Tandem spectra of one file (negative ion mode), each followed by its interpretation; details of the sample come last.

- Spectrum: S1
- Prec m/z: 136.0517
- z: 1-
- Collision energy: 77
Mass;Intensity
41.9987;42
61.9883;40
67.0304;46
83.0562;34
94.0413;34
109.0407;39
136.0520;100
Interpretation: Ion formula C6H6N3O-; adduct and structure open. Estimated probability 1.00. Retention time: 0.1 min.
Peaks:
  136.0520 = C6H6N3O- (precursor)
  109.0407 = C5H5N2O-
  94.0413 = C4H4N3-
  67.0304 = C3H3N2-
  41.9987 = CNO-

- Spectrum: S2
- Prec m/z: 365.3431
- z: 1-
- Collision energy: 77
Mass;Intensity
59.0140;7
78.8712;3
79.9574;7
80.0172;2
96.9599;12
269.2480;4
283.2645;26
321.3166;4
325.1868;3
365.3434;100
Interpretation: C24H45O2-; most likely C24H46O2 as [M-H]-. No structure assigned. Estimated probability 0.93. Retention time: 0.7 min.
Peaks:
  365.3434 = C24H45O2- (precursor)
  321.3166 = C22H41O-
  283.2645 = C18H35O2-
  269.2480 = C17H33O2-
  59.0140 = C2H3O2-

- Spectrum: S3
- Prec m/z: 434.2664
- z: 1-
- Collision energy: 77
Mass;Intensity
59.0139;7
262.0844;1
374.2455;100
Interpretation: Ion formula C23H36N3O5-; adduct and structure open. Estimated probability 0.91. Retention time: 0.8 min.
Peaks:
  374.2455 = C21H32N3O3-
  59.0139 = C2H3O2-

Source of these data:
Organism: Escherichia coli
MS platform: Thermo Orbitrap Exploris 240
Material: bacterial cell pellet
Time: 0 h
Strain: clinical isolate
Dose: 4x MIC
Data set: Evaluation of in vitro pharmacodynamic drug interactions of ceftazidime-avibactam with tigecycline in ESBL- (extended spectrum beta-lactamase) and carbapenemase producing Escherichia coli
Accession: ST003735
